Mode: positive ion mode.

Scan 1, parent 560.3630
strong (>30%): 103.0391 [C4H7O3+]
medium (5-30%): 541.9850 436.2609 336.2631 147.1018 [C7H15O3+] 147.0654 [C6H11O4+] 133.0862 [C6H13O3+] 117.0548 [C5H9O3+] 103.0754 [C5H11O2+] 89.0598 [C4H9O2+] 87.0442 [C4H7O2+] 59.0496 [C3H7O+]
weak (<5%): 358.9540 295.3693 201.2236 197.1773 123.1176 [C9H15+] 118.1246 91.1086 90.9767 89.0913 78.9310
Which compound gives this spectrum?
Ion C25H54NO12+, likely [M+NH4]+ of C25H50O12; structure open. Likely class: Carboxylic acids and derivatives. It comes off at 206 s.
Possible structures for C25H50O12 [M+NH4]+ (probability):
- 0.45 COCCOCCOCCOCCOCCOCCOCCOCCOCCOCC(=O)OC(C)(C)C
- 0.06 CCCCOCCOCCOCCOCCOCCOCCOCCOCCOCCOCC(=O)OC
- 0.49 something else

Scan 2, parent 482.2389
strong (>30%): 306.2065 [C18H28NO3+ (loss of C6H8O6)]
medium (5-30%): 307.2097 86.0965 [C5H12N+]
weak (<5%): 430.2963
Best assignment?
Composition C24H36NO9+; not identified further. Another ion of the same compound would help confirm this. It comes off at 228 s.

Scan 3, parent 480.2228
strong (>30%): 304.1908 [C18H26NO3+ (loss of C6H8O6)]
medium (5-30%): 305.1943 123.0442 [C7H7O2+] 86.0965 [C5H12N+]
weak (<5%): 382.3462
What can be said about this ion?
Ion C24H34NO9+, likely [M+H]+ of C24H33NO9; structure open. It comes off at 223 s.

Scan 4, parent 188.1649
strong (>30%): 188.1649 [C10H22NO2+ (precursor)] 170.1540 [C10H20NO+ (loss of H2O)] 162.0550 129.1276 [C8H17O+ (loss of C2H5NO)] 111.1170 [C8H15+ (loss of C2H7NO2)] 71.0494 [C4H7O+ (loss of C6H15NO)] 69.0702 [C5H9+ (loss of C5H13NO2)]
medium (5-30%): 171.1571 171.1380 [C10H19O2+ (loss of NH3)] 166.9879 166.9435 157.1223 [C9H17O2+ (loss of CH5N)] 153.0912 148.9772 146.0603 135.1171 [C10H15+ (loss of 2 H2O + NH3)] 130.1309 128.1073 [C7H14NO+ (loss of C3H8O)] 125.0964 [C8H13O+ (loss of C2H9NO)] 121.9730 121.9664 118.9494 113.9639 112.1203 111.0806 [C7H11O+ (loss of C3H11NO)] 109.0650 107.9060 107.0857 [C8H11+ (loss of C2H11NO2)] 93.0700 [C7H9+ (loss of C3H13NO2)] 85.1013 [C6H13+ (loss of C4H9NO2)] 85.0649 [C5H9O+ (loss of C5H13NO)] 71.0858 [C5H11+ (loss of C5H11NO2)] 58.0292 [C2H4NO+ (loss of C8H18O)] 57.0704 [C4H9+ (loss of C6H13NO2)] 55.9349 55.0547 [C4H7+ (loss of C6H15NO2)]
What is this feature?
Composition C10H22NO2+; not identified further. It comes off at 137 s.

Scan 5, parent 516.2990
strong (>30%): 203.1797 [C15H23+] 149.1327 [C11H17+] 147.1170 [C11H15+] 135.1171 [C10H15+] 133.1013 [C10H13+] 127.1119 [C8H15O+] 126.0221 [C2H8NO3S+] 121.1013 [C9H13+] 109.1013 [C8H13+] 107.0856 [C8H11+] 95.0856 [C7H11+] 93.0698 [C7H9+] 81.0700 [C6H9+]
medium (5-30%): 462.2676 [C26H40NO4S+ (loss of 3 H2O)] 337.2527 [C24H33O+ (loss of C2H13NO6S)] 319.2430 [C24H31+ (loss of C2H15NO7S)] 271.2422 [C20H31+] 209.1328 [C16H17+] 201.1646 [C15H21+] 189.1645 [C14H21+] 187.1488 [C14H19+] 175.1487 [C13H19+] 173.1330 [C13H17+] 163.1482 [C12H19+] 161.1327 [C12H17+] 159.1169 [C12H15+] 153.1278 [C10H17O+] 145.1017 [C11H13+] 143.1071 [C8H15O2+] 133.0863 123.1172 [C9H15+] 119.0858 [C9H11+] 105.0702 [C8H9+] 83.0858 [C6H11+] 79.0544 [C6H7+] 69.0703 [C5H9+]
What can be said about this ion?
Ion C26H46NO7S+, likely [M+H]+ of C26H45NO7S; structure open. It comes off at 243 s.
Possible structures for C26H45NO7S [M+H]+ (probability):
- 0.09 CC(CCC(=O)NCCS(=O)(=O)O)C1CCC2C3(O)CCC4CC(O)CCC4(C)C3CC(O)C12C
- 0.05 CC(CC(O)C(=O)NCCS(=O)(=O)O)C1CCC2C3C(O)CC4CC(O)CCC4(C)C3CCC12C
- 0.86 something else

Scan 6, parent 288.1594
strong (>30%): 288.1594 [C17H22NO3+ (precursor)] 203.0708 [C12H11O3+ (loss of C5H11N)]
medium (5-30%): 204.0741 175.0756 [C11H11O2+ (loss of C6H11NO)] 137.0601 [C8H9O2+ (loss of C9H13NO)] 112.0759 [C6H10NO+ (loss of C11H12O2)] 90.9768
weak (<5%): 171.0444 95.0856 84.0808 69.0702 [C5H9+]
What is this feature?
Composition C17H22NO3+; not identified further. Likely class: Phenols. It comes off at 241 s.

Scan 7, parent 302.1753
strong (>30%): 302.1753 [C18H24NO3+ (precursor)] 217.0860 [C13H13O3+ (loss of C5H11N)] 208.8834
medium (5-30%): 280.8681 267.1954 226.8937 225.1124 218.0894 207.1747 189.1641 [C14H21+ (loss of C4H3NO3)] 165.1641 [C12H21+ (loss of C6H3NO3)] 165.0910 [C10H13O2+ (loss of C8H11NO)] 151.0756 [C9H11O2+ (loss of C9H13NO)] 149.1332 [C11H17+ (loss of C7H7NO3)] 135.1170 [C10H15+ (loss of C8H9NO3)] 133.1015 [C10H13+ (loss of C8H11NO3)] 121.1016 [C9H13+ (loss of C9H11NO3)] 113.0599 [C6H9O2+ (loss of C12H15NO)] 112.0758 [C6H10NO+ (loss of C12H14O2)] 109.1014 [C8H13+ (loss of C10H11NO3)] 95.0855 [C7H11+] 90.9766 83.0857 [C6H11+] 81.0701 [C6H9+] 69.0702 [C5H9+]
weak (<5%): 285.1879 137.0968 [C9H13O+ (loss of C9H11NO2)] 123.1171 123.0806 [C8H11O+ (loss of C10H13NO2)] 119.0856 [C9H11+ (loss of C9H13NO3)] 107.0856 [C8H11+ (loss of C10H13NO3)] 97.1013 97.0649 93.0700 84.0808 [C5H10N+] 67.0546
What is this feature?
Composition C18H24NO3+; not identified further. It comes off at 262 s.

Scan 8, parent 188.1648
strong (>30%): 188.1648 [C10H22NO2+ (precursor)] 170.1540 [C10H20NO+ (loss of H2O)] 129.1276 [C8H17O+ (loss of C2H5NO)] 111.1170 [C8H15+ (loss of C2H7NO2)] 111.0805 [C7H11O+ (loss of C3H11NO)]
medium (5-30%): 171.1571 171.1015 166.9874 157.1224 [C9H17O2+ (loss of CH5N)] 153.0911 148.9772 148.0759 146.0603 128.1073 [C7H14NO+ (loss of C3H8O)] 125.0964 [C8H13O+ (loss of C2H9NO)] 121.9730 121.9663 120.0810 118.9494 109.0650 107.0857 [C8H11+ (loss of C2H11NO2)] 105.9349 93.0699 [C7H9+ (loss of C3H13NO2)] 91.8871 83.0857 [C6H11+ (loss of C4H11NO2)] 71.0858 [C5H11+ (loss of C5H11NO2)] 69.0702 [C5H9+ (loss of C5H13NO2)] 57.0703 [C4H9+ (loss of C6H13NO2)] 55.9349
weak (<5%): 170.1176 163.9402 137.0601 130.1311 120.9651 112.0840 58.0292 [C2H4NO+ (loss of C8H18O)]
Annotation?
Ion C10H22NO2+, likely [M+H]+ of C10H21NO2; structure open. It comes off at 158 s.

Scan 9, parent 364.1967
strong (>30%): 188.1649 [C10H22NO2+ (loss of C6H8O6)] 170.1540 [C10H20NO+ (loss of C6H10O7)]
medium (5-30%): 189.1684 171.1574 157.1228 [C9H17O2+] 129.1273 [C8H17O+] 86.0601 [C4H8NO+]
weak (<5%): 278.7042 257.2791 211.8532 209.9051 153.0583 135.0464 112.8577 96.0148 66.9742
Annotation?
Ion C16H30NO8+, likely [M+H]+ of C16H29NO8; structure open. It comes off at 152 s.

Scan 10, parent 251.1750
strong (>30%): 206.1179 [C12H16NO2+ (loss of C2H7N)] 86.0601 [C4H8NO+ (*C(=O)N(C)CC)] 59.0496 [C3H7O+ (loss of C11H16N2O)]
medium (5-30%): 251.1753 [C14H23N2O2+ (precursor)] 207.1211 117.0912 [C6H13O2+ (loss of C8H10N2)] 58.0292 [C2H4NO+ (loss of C12H19NO)]
weak (<5%): 57.0340
What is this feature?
[M+H]+ of C14H22N2O2: rivastigmine, CCN(C)C(=O)Oc1cccc(C(C)N(C)C)c1. It comes off at 161 s.
Possible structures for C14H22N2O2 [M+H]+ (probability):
- 0.97 rivastigmine, CCN(C)C(=O)Oc1cccc(C(C)N(C)C)c1
- 0.03 something else

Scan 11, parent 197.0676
strong (>30%): 197.0674 [C7H9N4O3+ (precursor)] 140.0459 [C5H6N3O2+ (loss of C2H3NO)]
medium (5-30%): 158.0558 [C5H8N3O3+ (loss of C2HN)] 158.0028 156.9661 133.9503 127.0392 126.9558 106.9920 85.0285 [C4H5O2+ (loss of C3H4N4O)] 80.9480
weak (<5%): 180.1019 176.0133 174.9852 163.0604 151.9607 151.0869 151.0502 150.9619 149.9615 149.0079 145.0497 144.9663 140.9522 140.1066 133.0764 132.9514 125.9646 125.0028 105.9549 97.0286 [C5H5O2+ (loss of C2H4N4O)] 93.0699 69.0451 [C3H5N2+ (loss of C4H4N2O3)] 69.0338 [C4H5O+ (loss of C3H4N4O2)] 68.0070 57.0340 [C3H5O+ (loss of C4H4N4O2)]
What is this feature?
Ion C7H9N4O3+, likely [M+H]+ of C7H8N4O3; structure open. Likely class: Imidazopyrimidines. It comes off at 53 s.
Possible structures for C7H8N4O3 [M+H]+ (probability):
- 0.38 1,7-dimethyluric acid, Cn1c(=O)[nH]c2[nH]c(=O)n(C)c2c1=O
- 0.05 1,3-dimethyluric acid, Cn1c(=O)c2[nH]c(=O)[nH]c2n(C)c1=O
- 0.04 1,9-dimethyluric acid, Cn1c(=O)[nH]c2c([nH]c(=O)n2C)c1=O
- 0.53 something else

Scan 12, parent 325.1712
strong (>30%): 325.1711 [C20H22FN2O+ (precursor)] 262.1027 [C18H13FN+ (loss of C2H9NO)] 109.0450 [C7H6F+ fluorobenzyl]
medium (5-30%): 263.1060 234.0714 116.0496 [C8H6N+] 110.0483 58.0656 [C3H8N+ dimethyliminium]
weak (<5%): 307.1605 [C20H20FN2+ (loss of H2O)] 280.1132 [C18H15FNO+ (loss of C2H7N)] 247.0793 166.0652 [C12H8N+ (loss of C8H14FNO)] 156.0808 [C11H10N+ (loss of C9H12FNO)] 89.0597
Annotation?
[M+H]+ of Citalopram (C20H21FN2O); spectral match. CN(C)CCCC1(c2ccc(F)cc2)OCc2cc(C#N)ccc21. Class: Benzenoids / Benzene and substituted derivatives. It comes off at 208 s.

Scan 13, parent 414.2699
strong (>30%): 117.0548 [C5H9O3+] 103.0391 [C4H7O3+] 59.0496 [C3H7O+]
medium (5-30%): 290.2374 171.0089 161.0805 [C7H13O4+] 147.1021 [C7H15O3+] 140.0687 133.0863 [C6H13O3+] 119.1297 103.0755 [C5H11O2+] 101.0596 [C5H9O2+] 91.8875 90.9766 89.0597 [C4H9O2+] 87.0441 [C4H7O2+] 73.0651 [C4H9O+]
weak (<5%): 341.8311 112.1257 75.0437 [C3H7O2+] 65.8955 62.9583
Annotation?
Ion C18H40NO9+, likely [M+NH4]+ of C18H36O9; structure open. Likely class: Carboxylic acids and derivatives. It comes off at 183 s.
Possible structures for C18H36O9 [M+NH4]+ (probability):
- 0.24 COC(=O)COCCOCCOCCOCCOCCOCCOC(C)C
- 0.03 COCCOCCOCCOCCOCCOCCOCC(=O)OC(C)C (in silico)
- 0.73 something else

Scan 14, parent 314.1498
strong (>30%): 314.1499 [C17H20N3O3+ (precursor)] 212.1184 [C13H14N3+ (loss of C4H6O3)] 178.0865 [C10H12NO2+ (loss of C7H8N2O)]
medium (5-30%): 296.1395 [C17H18N3O2+ (loss of H2O)] 266.1290 [C16H16N3O+ (loss of CH4O2)] 213.1218 195.0922 [C13H11N2+ (loss of C4H9NO3)] 179.0897 160.0756 [C10H10NO+ (loss of C7H10N2O2)] 150.0917 [C9H12NO+ (loss of C8H8N2O2)] 136.0761 [C8H10NO+ (loss of C9H10N2O2)] 132.0808 [C9H10N+ (loss of C8H10N2O3)] 119.0607 [C7H7N2+ (loss of C10H13NO3)] 94.0651 [C6H8N+]
weak (<5%): 307.7121 305.2121 271.7267 267.8760 241.2109 229.9279 142.0392 118.0652 102.0550 [C4H8NO2+] 91.8878 85.0285
Best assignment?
Best ion formula, uncertain: C17H20N3O3+. It comes off at 77 s.

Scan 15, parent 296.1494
strong (>30%): 296.1496 [C15H22NO5+ (precursor)] 85.0285 [C4H5O2+]
medium (5-30%): 237.0756 [C12H13O5+ (loss of C3H9N)] 107.0492 [C7H7O+ (loss of C8H15NO4)] 86.0319 60.0812 [C3H10N+]
weak (<5%): 144.1021
Identity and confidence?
Composition C15H22NO5+; not identified further. Likely class: Fatty Acyls. It comes off at 77 s.
Possible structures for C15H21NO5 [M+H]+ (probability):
- 0.28 4-hydroxyphenylacetoylcarnitine, C[N+](C)(C)CC(CC(=O)[O-])OC(=O)Cc1ccc(O)cc1
- 0.03 C[N+](C)(C)CC(CC(=O)[O-])OC(=O)Cc1cccc(O)c1 (in silico)
- 0.69 something else

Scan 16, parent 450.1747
strong (>30%): 274.1437 [C16H20NO3+ (loss of C6H8O6)] 189.0552 [C11H9O3+]
medium (5-30%): 275.1474 223.8344 175.1121 [C12H15O+] 151.8901 122.9530 89.0598 [C4H9O2+] 86.0965 [C5H12N+] 72.8749 66.8846 63.9285 59.0495 [C3H7O+]
What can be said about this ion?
Ion C22H28NO9+, likely [M+H]+ of C22H27NO9; structure open. It comes off at 211 s.
Possible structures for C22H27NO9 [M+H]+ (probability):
- 0.13 O=C(O)C1OC(Oc2cc(C=CC=CC(=O)N3CCCCC3)ccc2O)C(O)C(O)C1O
- 0.12 O=C(O)C1OC(Oc2ccc(C=CC=CC(=O)N3CCCCC3)cc2O)C(O)C(O)C1O (in silico)
- 0.75 something else

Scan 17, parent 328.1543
strong (>30%): 227.0703 [C14H11O3+ (loss of C5H11NO)] 169.0649 [C12H9O+ (loss of C7H13NO3)] 128.0709 [C6H10NO2+] 84.0809 [C5H10N+]
medium (5-30%): 328.1547 [C19H22NO4+ (precursor)] 228.0736 199.0759 [C13H11O2+ (loss of C6H11NO2)] 197.0603 [C13H9O2+ (loss of C6H13NO2)] 180.1021 [C10H14NO2+ (loss of C9H8O2)] 170.0682 161.0597 [C10H9O2+ (loss of C9H13NO2)] 141.0703 [C11H9+ (loss of C8H13NO4)] 102.0916 [C5H12NO+] 85.0286 [C4H5O2+] 56.0500 [C3H6N+]
weak (<5%): 261.1442 203.1071 [C13H15O2+ (loss of C6H7NO2)] 187.0758 165.0914 129.0743 109.1013
Annotation?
Ion C19H22NO4+, likely [M+H]+ of C19H21NO4; structure open. It comes off at 244 s.

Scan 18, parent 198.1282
strong (>30%): 91.0542 [C7H7+ (loss of C7H9N)]
medium (5-30%): 198.1281 [C14H16N+ (precursor)] 181.1013 [C14H13+ (loss of NH3)] 128.9509 92.0575
weak (<5%): 158.9613 146.9615 135.9456 106.0652
What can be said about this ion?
Composition C14H16N+; not identified further. Likely class: Benzene and substituted derivatives. It comes off at 161 s.

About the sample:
Sample origin: Homo sapiens
MS platform: Q Exactive
Study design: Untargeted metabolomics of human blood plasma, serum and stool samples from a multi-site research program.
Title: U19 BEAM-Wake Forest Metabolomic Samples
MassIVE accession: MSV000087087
